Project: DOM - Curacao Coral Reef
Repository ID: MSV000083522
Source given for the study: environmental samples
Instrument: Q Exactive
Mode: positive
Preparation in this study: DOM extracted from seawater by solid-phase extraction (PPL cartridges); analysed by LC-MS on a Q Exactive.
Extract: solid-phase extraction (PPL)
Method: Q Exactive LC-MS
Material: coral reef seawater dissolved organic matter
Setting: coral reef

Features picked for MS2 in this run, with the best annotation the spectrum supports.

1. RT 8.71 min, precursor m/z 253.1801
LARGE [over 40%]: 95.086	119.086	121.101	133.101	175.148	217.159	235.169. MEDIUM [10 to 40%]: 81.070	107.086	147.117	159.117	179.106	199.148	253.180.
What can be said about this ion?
Ion C15H25O3+, likely [M+H]+ of C15H24O3; structure open. Estimated probability 0.97.
Peaks: 81.070 = C6H9+ | 95.086 = C7H11+ | 107.086 = C8H11+ | 119.086 = C9H11+ | 121.101 = C9H13+ | 133.101 = C10H13+ | 147.117 = C11H15+ | 159.117 = C12H15+ (loss of C3H10O3) | 175.148 = C13H19+ (loss of C2H6O3) | 179.106 = C11H15O2+ (loss of C4H10O) | 199.148 = C15H19+ (loss of 3 H2O) | 217.159 = C15H21O+ (loss of 2 H2O) | 235.169 = C15H23O2+ (loss of H2O) | 253.180 = C15H25O3+ (precursor)

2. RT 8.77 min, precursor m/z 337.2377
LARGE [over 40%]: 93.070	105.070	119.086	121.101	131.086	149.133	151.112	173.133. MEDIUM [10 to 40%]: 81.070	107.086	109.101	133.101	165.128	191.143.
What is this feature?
Ion formula C20H33O4+; adduct and structure open. Estimated probability 1.00.
Peaks: 81.070 = C6H9+ | 93.070 = C7H9+ | 105.070 = C8H9+ | 107.086 = C8H11+ | 109.101 = C8H13+ | 119.086 = C9H11+ | 121.101 = C9H13+ | 131.086 = C10H11+ | 133.101 = C10H13+ | 149.133 = C11H17+ | 151.112 = C10H15O+ | 165.128 = C11H17O+ | 173.133 = C13H17+ | 191.143 = C13H19O+

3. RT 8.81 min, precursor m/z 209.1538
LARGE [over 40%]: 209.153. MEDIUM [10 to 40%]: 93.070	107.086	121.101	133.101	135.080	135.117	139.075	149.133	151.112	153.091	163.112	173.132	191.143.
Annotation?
Ion formula C13H21O2+; adduct and structure open. Estimated probability 1.00.
Peaks: 93.070 = C7H9+ | 107.086 = C8H11+ | 121.101 = C9H13+ (loss of C4H8O2) | 133.101 = C10H13+ (loss of C3H8O2) | 135.080 = C9H11O+ (loss of C4H10O) | 135.117 = C10H15+ (loss of C3H6O2) | 139.075 = C8H11O2+ (loss of C5H10) | 149.133 = C11H17+ (loss of C2H4O2) | 151.112 = C10H15O+ (loss of C3H6O) | 153.091 = C9H13O2+ (loss of C4H8) | 163.112 = C11H15O+ (loss of C2H6O) | 173.132 = C13H17+ (loss of 2 H2O) | 191.143 = C13H19O+ (loss of H2O) | 209.153 = C13H21O2+ (precursor)

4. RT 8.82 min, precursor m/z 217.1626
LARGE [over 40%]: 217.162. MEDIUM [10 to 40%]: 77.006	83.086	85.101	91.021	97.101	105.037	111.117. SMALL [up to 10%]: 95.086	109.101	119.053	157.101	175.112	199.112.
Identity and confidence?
Ion C12H25OS+, likely [M+H]+ of C12H24OS; structure open. Estimated probability 0.96.
Peaks: 77.006 = C2H5OS+ | 83.086 = C6H11+ | 85.101 = C6H13+ | 91.021 = C3H7OS+ | 95.086 = C7H11+ | 97.101 = C7H13+ | 105.037 = C4H9OS+ | 109.101 = C8H13+ | 111.117 = C8H15+ | 119.053 = C5H11OS+ (loss of C7H14) | 217.162 = C12H25OS+ (precursor)

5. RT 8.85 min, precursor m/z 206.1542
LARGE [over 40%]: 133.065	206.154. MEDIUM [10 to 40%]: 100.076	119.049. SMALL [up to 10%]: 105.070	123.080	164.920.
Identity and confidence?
Ion C13H20NO+, likely [M+H]+ of C13H19NO; structure open. Class: Benzene and substituted derivatives. Estimated probability 0.99.
Peaks: 100.076 = C5H10NO+ | 119.049 = C8H7O+ (loss of C5H13N) | 133.065 = C9H9O+ (loss of C4H11N) | 206.154 = C13H20NO+ (precursor)

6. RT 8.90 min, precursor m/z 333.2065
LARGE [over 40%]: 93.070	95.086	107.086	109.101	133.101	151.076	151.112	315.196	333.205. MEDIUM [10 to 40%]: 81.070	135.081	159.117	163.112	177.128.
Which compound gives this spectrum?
Ion formula C20H29O4+; adduct and structure open. Estimated probability 1.00.
Peaks: 81.070 = C6H9+ | 93.070 = C7H9+ | 95.086 = C7H11+ | 107.086 = C8H11+ | 109.101 = C8H13+ | 133.101 = C10H13+ | 135.081 = C9H11O+ | 151.076 = C9H11O2+ | 151.112 = C10H15O+ | 159.117 = C12H15+ | 163.112 = C11H15O+ | 177.128 = C12H17O+ | 315.196 = C20H27O3+ (loss of H2O) | 333.205 = C20H29O4+ (precursor)

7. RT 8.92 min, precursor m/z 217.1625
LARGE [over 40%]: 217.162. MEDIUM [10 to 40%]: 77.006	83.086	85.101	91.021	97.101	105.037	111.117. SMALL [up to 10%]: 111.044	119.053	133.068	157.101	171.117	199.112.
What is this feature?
Ion C12H25OS+, likely [M+H]+ of C12H24OS; structure open. Estimated probability 0.96.
Peaks: 77.006 = C2H5OS+ | 83.086 = C6H11+ | 85.101 = C6H13+ | 91.021 = C3H7OS+ | 97.101 = C7H13+ | 105.037 = C4H9OS+ | 111.117 = C8H15+ | 119.053 = C5H11OS+ (loss of C7H14) | 133.068 = C6H13OS+ (loss of C6H12) | 217.162 = C12H25OS+ (precursor)

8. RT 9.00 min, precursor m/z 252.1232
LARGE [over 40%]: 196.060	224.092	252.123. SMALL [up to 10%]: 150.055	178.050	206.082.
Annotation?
Ion formula C13H18NO4+; adduct and structure open. Class: Pyridines and derivatives. Estimated probability 1.00.
Peaks: 178.050 = C9H8NO3+ (loss of C4H10O) | 196.060 = C9H10NO4+ (loss of C4H8) | 224.092 = C11H14NO4+ (loss of C2H4) | 252.123 = C13H18NO4+ (precursor)

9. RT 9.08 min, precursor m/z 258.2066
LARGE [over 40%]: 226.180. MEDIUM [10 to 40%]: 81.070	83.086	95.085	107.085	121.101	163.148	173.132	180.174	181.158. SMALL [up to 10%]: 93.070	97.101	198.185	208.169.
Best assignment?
Ion C14H28NO3+, likely [M+H]+ of C14H27NO3; structure open. Class: Fatty Acyls. Estimated probability 0.99.
Chance of each structure for C14H27NO3 [M+H]+: COC(=O)CCCCCCCCCCCC(N)=O (in silico): 0.09 | 14-amino-14-oxotetradecanoic acid, NC(=O)CCCCCCCCCCCCC(=O)O (in silico): 0.03 | other: 0.88
Peaks: 81.070 = C6H9+ | 83.086 = C6H11+ | 93.070 = C7H9+ | 95.085 = C7H11+ | 97.101 = C7H13+ | 107.085 = C8H11+ | 121.101 = C9H13+ | 163.148 = C12H19+ (loss of C2H9NO3) | 173.132 = C13H17+ (loss of CH11NO3) | 180.174 = C12H22N+ (loss of C2H6O3) | 181.158 = C12H21O+ (loss of C2H7NO2) | 198.185 = C12H24NO+ (loss of C2H4O2) | 208.169 = C13H22NO+ (loss of CH6O2) | 226.180 = C13H24NO2+ (loss of CH4O)

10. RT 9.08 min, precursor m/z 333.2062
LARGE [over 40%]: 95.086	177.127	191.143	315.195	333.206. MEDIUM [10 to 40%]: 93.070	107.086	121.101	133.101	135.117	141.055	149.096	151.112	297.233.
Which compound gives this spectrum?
Ion formula C20H29O4+; adduct and structure open. Estimated probability 0.99.
Peaks: 93.070 = C7H9+ | 95.086 = C7H11+ | 107.086 = C8H11+ | 121.101 = C9H13+ | 133.101 = C10H13+ | 135.117 = C10H15+ | 141.055 = C7H9O3+ | 149.096 = C10H13O+ | 151.112 = C10H15O+ | 177.127 = C12H17O+ | 191.143 = C13H19O+ | 315.195 = C20H27O3+ (loss of H2O) | 333.206 = C20H29O4+ (precursor)

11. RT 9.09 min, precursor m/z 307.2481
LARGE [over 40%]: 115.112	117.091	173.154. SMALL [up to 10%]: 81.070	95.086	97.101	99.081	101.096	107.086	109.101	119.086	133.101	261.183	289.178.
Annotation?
Ion C16H35O5+, likely [M+H]+ of C16H34O5; structure open. Class: Organooxygen compounds. Estimated probability 0.99.
Peaks: 81.070 = C6H9+ | 95.086 = C7H11+ | 97.101 = C7H13+ | 99.081 = C6H11O+ | 101.096 = C6H13O+ | 107.086 = C8H11+ | 109.101 = C8H13+ | 115.112 = C7H15O+ | 117.091 = C6H13O2+ | 119.086 = C9H11+ | 133.101 = C10H13+ | 173.154 = C10H21O2+

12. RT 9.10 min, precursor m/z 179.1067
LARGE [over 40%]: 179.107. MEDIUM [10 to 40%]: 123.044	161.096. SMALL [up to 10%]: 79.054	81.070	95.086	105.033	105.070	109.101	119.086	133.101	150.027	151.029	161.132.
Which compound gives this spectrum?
Ion C11H15O2+, likely [M+H]+ of C11H14O2; structure open. Estimated probability 0.94.
Peaks: 79.054 = C6H7+ | 123.044 = C7H7O2+ (loss of C4H8) | 161.096 = C11H13O+ (loss of H2O) | 179.107 = C11H15O2+ (precursor)

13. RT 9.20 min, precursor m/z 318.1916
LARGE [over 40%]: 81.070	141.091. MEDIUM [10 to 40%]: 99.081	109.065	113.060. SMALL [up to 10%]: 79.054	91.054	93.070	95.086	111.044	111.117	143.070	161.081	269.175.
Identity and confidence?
Ion C15H28NO6+, likely [M+NH4]+ of C15H24O6; structure open. Estimated probability 0.98.
Peaks: 81.070 = C6H9+ | 99.081 = C6H11O+ | 109.065 = C7H9O+ | 113.060 = C6H9O2+ | 141.091 = C8H13O2+

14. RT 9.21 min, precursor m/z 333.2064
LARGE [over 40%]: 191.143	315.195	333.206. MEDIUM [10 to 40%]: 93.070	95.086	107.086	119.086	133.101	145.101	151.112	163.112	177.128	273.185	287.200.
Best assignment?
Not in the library, but it fragments like a known compound (CC(C(=O)O)=C1CCC2(C)CCC(=O)C(C)C2C1=O) offset by +68.0626 = +C5H8. 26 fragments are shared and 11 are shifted. So [M+H]+ of C20H28O4. Treat the relationship as a lead only.
Peaks: 93.070 = C7H9+ | 95.086 = C7H11+ | 107.086 = C8H11+ | 119.086 = C9H11+ | 133.101 = C10H13+ | 145.101 = C11H13+ | 151.112 = C10H15O+ | 163.112 = C11H15O+ | 177.128 = C12H17O+ | 191.143 = C13H19O+ | 273.185 = C18H25O2+ (loss of C2H4O2) | 287.200 = C19H27O2+ (loss of CH2O2) | 315.195 = C20H27O3+ (loss of H2O) | 333.206 = C20H29O4+ (precursor)

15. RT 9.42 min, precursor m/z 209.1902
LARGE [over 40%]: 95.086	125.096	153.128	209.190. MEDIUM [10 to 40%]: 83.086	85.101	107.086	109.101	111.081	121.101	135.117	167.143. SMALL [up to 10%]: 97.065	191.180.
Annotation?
Ion formula C14H25O+; adduct and structure open. Estimated probability 1.00.
Chance of each structure for C14H26O2 [M+H-H2O]+: 2,4,7,9-Tetramethyl-5-decyne-4,7-diol, CC(C)CC(C)(O)C#CC(C)(O)CC(C)C: 0.30 | other: 0.70
Peaks: 83.086 = C6H11+ | 85.101 = C6H13+ | 95.086 = C7H11+ | 97.065 = C6H9O+ | 107.086 = C8H11+ | 109.101 = C8H13+ | 111.081 = C7H11O+ (loss of C7H14) | 121.101 = C9H13+ (loss of C5H12O) | 125.096 = C8H13O+ (loss of C6H12) | 135.117 = C10H15+ (loss of C4H10O) | 153.128 = C10H17O+ (loss of C4H8) | 167.143 = C11H19O+ (loss of C3H6) | 191.180 = C14H23+ (loss of H2O) | 209.190 = C14H25O+ (precursor)

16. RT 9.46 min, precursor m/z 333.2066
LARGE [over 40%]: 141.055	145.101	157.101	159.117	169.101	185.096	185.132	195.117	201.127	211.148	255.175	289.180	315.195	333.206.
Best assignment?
Ion formula C20H29O4+; adduct and structure open. Estimated probability 1.00.
Peaks: 141.055 = C7H9O3+ | 145.101 = C11H13+ | 157.101 = C12H13+ | 159.117 = C12H15+ | 169.101 = C13H13+ | 185.096 = C13H13O+ | 185.132 = C14H17+ | 201.127 = C14H17O+ | 211.148 = C16H19+ | 255.175 = C18H23O+ (loss of C2H6O3) | 289.180 = C18H25O3+ (loss of C2H4O) | 315.195 = C20H27O3+ (loss of H2O) | 333.206 = C20H29O4+ (precursor)

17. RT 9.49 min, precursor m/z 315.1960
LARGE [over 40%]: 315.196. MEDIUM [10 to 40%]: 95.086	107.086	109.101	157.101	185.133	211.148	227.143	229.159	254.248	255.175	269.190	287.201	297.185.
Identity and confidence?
Ion formula C20H27O3+; adduct and structure open. Estimated probability 0.99.
Peaks: 95.086 = C7H11+ | 107.086 = C8H11+ | 109.101 = C8H13+ | 157.101 = C12H13+ | 185.133 = C14H17+ | 211.148 = C16H19+ | 227.143 = C16H19O+ (loss of C4H8O2) | 229.159 = C16H21O+ (loss of C4H6O2) | 255.175 = C18H23O+ (loss of C2H4O2) | 269.190 = C19H25O+ (loss of CH2O2) | 287.201 = C19H27O2+ (loss of CO) | 297.185 = C20H25O2+ (loss of H2O) | 315.196 = C20H27O3+ (precursor)

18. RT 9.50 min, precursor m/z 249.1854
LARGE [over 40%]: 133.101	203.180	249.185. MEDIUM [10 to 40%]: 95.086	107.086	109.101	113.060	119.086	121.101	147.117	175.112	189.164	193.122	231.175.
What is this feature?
Ion formula C16H25O2+; adduct and structure open. Estimated probability 1.00.
Peaks: 95.086 = C7H11+ | 107.086 = C8H11+ | 109.101 = C8H13+ | 113.060 = C6H9O2+ | 119.086 = C9H11+ | 121.101 = C9H13+ | 133.101 = C10H13+ | 147.117 = C11H15+ | 175.112 = C12H15O+ (loss of C4H10O) | 189.164 = C14H21+ (loss of C2H4O2) | 193.122 = C12H17O2+ (loss of C4H8) | 203.180 = C15H23+ (loss of CH2O2) | 231.175 = C16H23O+ (loss of H2O) | 249.185 = C16H25O2+ (precursor)

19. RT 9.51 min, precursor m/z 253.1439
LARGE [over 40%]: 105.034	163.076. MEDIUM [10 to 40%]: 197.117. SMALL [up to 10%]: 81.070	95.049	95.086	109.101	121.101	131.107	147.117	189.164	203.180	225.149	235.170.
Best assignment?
Ion C14H21O4+, likely [M+H]+ of C14H20O4; structure open. Class: Benzene and substituted derivatives. Estimated probability 0.98.
Chance of each structure for C14H20O4 [M+H]+: 1-(1-methoxypropan-2-yloxy)propan-2-yl benzoate, COCC(C)OCC(C)OC(=O)c1ccccc1: 0.09 | 3-(3-methoxypropoxy)propyl benzoate, COCCCOCCCOC(=O)c1ccccc1: 0.07 | 2-(2-methoxypropoxy)propyl benzoate, COC(C)COC(C)COC(=O)c1ccccc1: 0.05 | other: 0.79
Peaks: 95.049 = C6H7O+ | 95.086 = C7H11+ | 105.034 = C7H5O+ | 131.107 = C7H15O2+ | 163.076 = C10H11O2+ (loss of C4H10O2) | 197.117 = C11H17O3+ (loss of C3H4O)

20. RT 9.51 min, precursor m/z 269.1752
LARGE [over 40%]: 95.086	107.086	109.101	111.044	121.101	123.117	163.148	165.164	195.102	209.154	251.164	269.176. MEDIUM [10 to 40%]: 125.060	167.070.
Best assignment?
Ion formula C15H25O4+; adduct and structure open. Estimated probability 1.00.
Peaks: 95.086 = C7H11+ | 107.086 = C8H11+ | 109.101 = C8H13+ | 111.044 = C6H7O2+ | 121.101 = C9H13+ | 123.117 = C9H15+ | 125.060 = C7H9O2+ | 163.148 = C12H19+ | 165.164 = C12H21+ | 167.070 = C9H11O3+ | 195.102 = C11H15O3+ (loss of C4H10O) | 209.154 = C13H21O2+ (loss of C2H4O2) | 251.164 = C15H23O3+ (loss of H2O) | 269.176 = C15H25O4+ (precursor)
